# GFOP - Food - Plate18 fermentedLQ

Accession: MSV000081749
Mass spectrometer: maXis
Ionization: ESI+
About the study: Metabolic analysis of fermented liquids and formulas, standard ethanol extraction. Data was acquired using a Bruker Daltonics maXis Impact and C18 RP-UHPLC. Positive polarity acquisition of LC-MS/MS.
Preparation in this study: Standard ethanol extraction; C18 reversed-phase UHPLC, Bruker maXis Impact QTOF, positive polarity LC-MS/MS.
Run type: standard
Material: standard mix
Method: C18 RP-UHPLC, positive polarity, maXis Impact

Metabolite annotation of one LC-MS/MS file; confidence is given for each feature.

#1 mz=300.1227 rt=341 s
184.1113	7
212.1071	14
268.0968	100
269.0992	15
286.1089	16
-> Likely formula C17H17NO4 ([M+H]+, ion C17H18NO4+). Likely class: Coumarins and derivatives.
Possible structures for C17H17NO4 [M+H]+ (probability): COC(=O)c1cc2cc3c4c(c2oc1=O)CCCN4CCC3 (in silico): 0.20; none of these: 0.80
Assigned peaks: m/z 184.1113 C13H14N+ (loss of C4H4O4); m/z 212.1071 C14H14NO+ (loss of C3H4O3); m/z 268.0968 C16H14NO3+ (loss of CH4O); m/z 286.1089 C16H16NO4+ (loss of CH2)

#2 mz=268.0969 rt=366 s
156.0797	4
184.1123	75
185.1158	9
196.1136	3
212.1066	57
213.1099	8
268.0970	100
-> Composition C16H14NO3+; not identified further. Likely class: Coumarins and derivatives. Possibly formed in the source.
Assigned peaks: m/z 156.0797 C11H10N+ (loss of C5H4O3); m/z 184.1123 C13H14N+ (loss of C3O3); m/z 212.1066 C14H14NO+ (loss of C2O2); m/z 268.0970 C16H14NO3+ precursor

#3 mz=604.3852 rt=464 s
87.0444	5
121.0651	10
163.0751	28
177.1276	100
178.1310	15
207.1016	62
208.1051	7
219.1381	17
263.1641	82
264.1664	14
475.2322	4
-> [M+NH4]+ of C34H50O8: Cc1cc(CCC(=O)OCCOCCOCCOC(=O)CCc2cc(C)c(O)c(C(C)(C)C)c2)cc(C(C)(C)C)c1O, or an isomer much like it. Likely class: Benzene and substituted derivatives.
Possible structures for C34H50O8 [M+NH4]+ (probability): Cc1cc(CCC(=O)OCCOCCOCCOC(=O)CCc2cc(C)c(O)c(C(C)(C)C)c2)cc(C(C)(C)C)c1O: 0.42; none of these: 0.58
Assigned peaks: m/z 87.0444 C4H7O2+; m/z 121.0651 C8H9O+; m/z 163.0751 C10H11O2+; m/z 177.1276 C12H17O+; m/z 207.1016 C12H15O3+; m/z 219.1381 C14H19O2+; m/z 263.1641 C16H23O3+; m/z 475.2322 C26H35O8+ (loss of C8H19N)

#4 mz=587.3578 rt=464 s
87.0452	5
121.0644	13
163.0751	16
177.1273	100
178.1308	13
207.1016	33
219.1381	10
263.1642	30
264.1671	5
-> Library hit: Cc1cc(CCC(=O)OCCOCCOCCOC(=O)CCc2cc(C)c(O)c(C(C)(C)C)c2)cc(C(C)(C)C)c1O; C34H50O8; [M+H]+.
Assigned peaks: m/z 121.0644 C8H9O+; m/z 163.0751 C10H11O2+; m/z 177.1273 C12H17O+ (piece *Cc1cc(C)c(O)c(C(C)(C)C)c1); m/z 207.1016 C12H15O3+; m/z 219.1381 C14H19O2+ (piece *C(=O)CCc1cc(C)c(O)c(C(C)(C)C)c1); m/z 263.1642 C16H23O3+ (piece *CCOC(=O)CCc1cc(C)c(O)c(C(C)(C)C)c1)

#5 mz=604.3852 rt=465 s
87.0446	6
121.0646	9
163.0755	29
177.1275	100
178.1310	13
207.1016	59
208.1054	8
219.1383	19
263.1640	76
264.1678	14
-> [M+NH4]+ of C34H50O8: Cc1cc(CCC(=O)OCCOCCOCCOC(=O)CCc2cc(C)c(O)c(C(C)(C)C)c2)cc(C(C)(C)C)c1O, or an isomer much like it. Likely class: Benzene and substituted derivatives.
Possible structures for C34H50O8 [M+NH4]+ (probability): Cc1cc(CCC(=O)OCCOCCOCCOC(=O)CCc2cc(C)c(O)c(C(C)(C)C)c2)cc(C(C)(C)C)c1O: 0.42; none of these: 0.58
Assigned peaks: m/z 87.0446 C4H7O2+; m/z 121.0646 C8H9O+; m/z 163.0755 C10H11O2+; m/z 177.1275 C12H17O+; m/z 207.1016 C12H15O3+; m/z 219.1383 C14H19O2+; m/z 263.1640 C16H23O3+

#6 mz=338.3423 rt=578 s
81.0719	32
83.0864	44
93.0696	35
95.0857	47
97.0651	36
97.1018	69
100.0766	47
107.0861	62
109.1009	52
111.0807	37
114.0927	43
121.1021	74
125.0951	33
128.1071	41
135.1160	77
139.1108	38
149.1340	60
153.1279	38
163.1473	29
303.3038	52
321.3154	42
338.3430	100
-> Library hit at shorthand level: FA 22:1 amide | C22H43NO | [M+H]+. Class: fatty acid amide.
Assigned peaks: m/z 83.0864 C6H11+; m/z 93.0696 C7H9+; m/z 95.0857 C7H11+; m/z 97.0651 C6H9O+; m/z 97.1018 C7H13+; m/z 100.0766 C5H10NO+; m/z 107.0861 C8H11+; m/z 109.1009 C8H13+; m/z 111.0807 C7H11O+; m/z 121.1021 C9H13+; m/z 125.0951 C8H13O+; m/z 128.1071 C7H14NO+; m/z 135.1160 C10H15+; m/z 139.1108 C9H15O+ (loss of C13H29N); m/z 153.1279 C10H17O+ (loss of C12H27N); m/z 163.1473 C12H19+ (loss of C10H25NO); m/z 303.3038 C22H39+ (loss of H2O + NH3); m/z 321.3154 C22H41O+ (loss of NH3); m/z 338.3430 C22H44NO+ precursor

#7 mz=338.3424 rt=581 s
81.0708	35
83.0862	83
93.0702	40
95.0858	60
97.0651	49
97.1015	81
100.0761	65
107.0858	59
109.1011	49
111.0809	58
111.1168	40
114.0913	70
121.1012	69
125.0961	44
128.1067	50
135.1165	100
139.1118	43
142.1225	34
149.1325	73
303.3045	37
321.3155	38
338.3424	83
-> Composition C22H44NO+; not identified further. Likely class: Fatty Acyls.
Assigned peaks: m/z 81.0708 C6H9+; m/z 83.0862 C6H11+; m/z 93.0702 C7H9+; m/z 95.0858 C7H11+; m/z 97.0651 C6H9O+; m/z 97.1015 C7H13+; m/z 100.0761 C5H10NO+; m/z 107.0858 C8H11+; m/z 109.1011 C8H13+; m/z 111.0809 C7H11O+; m/z 111.1168 C8H15+; m/z 114.0913 C6H12NO+; m/z 121.1012 C9H13+; m/z 125.0961 C8H13O+; m/z 128.1067 C7H14NO+; m/z 135.1165 C10H15+; m/z 139.1118 C9H15O+ (loss of C13H29N); m/z 142.1225 C8H16NO+ (loss of C14H28); m/z 149.1325 C11H17+ (loss of C11H27NO); m/z 303.3045 C22H39+ (loss of H2O + NH3); m/z 321.3155 C22H41O+ (loss of NH3); m/z 338.3424 C22H44NO+ precursor

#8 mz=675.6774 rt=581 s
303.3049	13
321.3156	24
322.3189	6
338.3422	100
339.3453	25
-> Composition C44H87N2O2+; not identified further. Likely class: Fatty Acyls.
Assigned peaks: m/z 303.3049 C22H39+; m/z 321.3156 C22H41O+; m/z 338.3422 C22H44NO+

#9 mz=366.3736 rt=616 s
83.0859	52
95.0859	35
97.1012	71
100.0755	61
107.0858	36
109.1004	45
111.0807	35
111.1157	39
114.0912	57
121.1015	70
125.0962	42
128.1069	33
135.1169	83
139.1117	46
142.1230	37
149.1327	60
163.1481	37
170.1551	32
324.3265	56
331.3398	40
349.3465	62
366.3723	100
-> Composition C24H48NO+; not identified further. Likely class: Fatty Acyls.
Assigned peaks: m/z 83.0859 C6H11+; m/z 95.0859 C7H11+; m/z 97.1012 C7H13+; m/z 100.0755 C5H10NO+; m/z 107.0858 C8H11+; m/z 109.1004 C8H13+; m/z 111.0807 C7H11O+; m/z 114.0912 C6H12NO+; m/z 121.1015 C9H13+; m/z 125.0962 C8H13O+; m/z 128.1069 C7H14NO+; m/z 135.1169 C10H15+; m/z 139.1117 C9H15O+; m/z 142.1230 C8H16NO+; m/z 149.1327 C11H17+; m/z 163.1481 C12H19+; m/z 170.1551 C10H20NO+ (loss of C14H28); m/z 324.3265 C21H42NO+ (loss of C3H6); m/z 349.3465 C24H45O+ (loss of NH3); m/z 366.3723 C24H48NO+ precursor

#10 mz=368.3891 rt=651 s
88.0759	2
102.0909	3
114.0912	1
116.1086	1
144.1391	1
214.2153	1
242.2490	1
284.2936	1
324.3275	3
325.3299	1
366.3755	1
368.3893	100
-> Likely formula C24H49NO ([M+H]+, ion C24H50NO+).
Possible structures for C24H49NO [M+H]+ (probability): 4-icosylmorpholine, CCCCCCCCCCCCCCCCCCCCN1CCOCC1: 0.35; none of these: 0.65
Assigned peaks: m/z 88.0759 C4H10NO+; m/z 102.0909 C5H12NO+; m/z 114.0912 C6H12NO+; m/z 144.1391 C8H18NO+; m/z 214.2153 C13H28NO+ (loss of C11H22); m/z 242.2490 C15H32NO+ (loss of C9H18); m/z 284.2936 C18H38NO+ (loss of C6H12); m/z 324.3275 C21H42NO+ (loss of C3H8); m/z 368.3893 C24H50NO+ precursor

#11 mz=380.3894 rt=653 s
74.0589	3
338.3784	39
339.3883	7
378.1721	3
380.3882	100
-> Composition C25H50NO+; not identified further. Likely class: Fatty Acyls.
Assigned peaks: m/z 338.3784 C23H48N+ (loss of C2H2O); m/z 380.3882 C25H50NO+ precursor

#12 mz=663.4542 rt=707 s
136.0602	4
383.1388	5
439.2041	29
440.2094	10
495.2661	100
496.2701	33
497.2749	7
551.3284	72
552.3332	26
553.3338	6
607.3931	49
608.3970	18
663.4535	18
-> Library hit: Tris(2,4-di-tert-butylphenyl)phosphate; C42H63O4P; [M+H]+; CC(C)(C)c1ccc(OP(=O)(Oc2ccc(C(C)(C)C)cc2C(C)(C)C)Oc2ccc(C(C)(C)C)cc2C(C)(C)C)c(C(C)(C)C)c1. A positional isomer or stereoisomer could give the same spectrum. (Organic phosphoric acids and derivatives).
Assigned peaks: m/z 383.1388 C22H24O4P+; m/z 439.2041 C26H32O4P+; m/z 495.2661 C30H40O4P+ (loss of C12H24); m/z 551.3284 C34H48O4P+ (loss of C8H16); m/z 607.3931 C38H56O4P+ (loss of C4H8); m/z 663.4535 C42H64O4P+ precursor

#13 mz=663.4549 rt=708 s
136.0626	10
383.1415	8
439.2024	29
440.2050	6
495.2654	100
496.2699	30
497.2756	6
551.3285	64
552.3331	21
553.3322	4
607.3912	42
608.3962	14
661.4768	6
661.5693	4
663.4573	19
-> [M+H]+ of Tris(2,4-di-tert-butylphenyl)phosphate (C42H63O4P); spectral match. c1c(C(C)(C)C)ccc(OP(=O)(Oc2ccc(C(C)(C)C)cc2C(C)(C)C)Oc2ccc(C(C)(C)C)cc2C(C)(C)C)c1C(C)(C)C. Class: Organic acids and derivatives / Organic phosphoric acids and derivatives.
Assigned peaks: m/z 383.1415 C22H24O4P+; m/z 439.2024 C26H32O4P+; m/z 495.2654 C30H40O4P+ (loss of C12H24); m/z 551.3285 C34H48O4P+ (loss of C8H16); m/z 607.3912 C38H56O4P+ (loss of C4H8); m/z 663.4573 C42H64O4P+ precursor
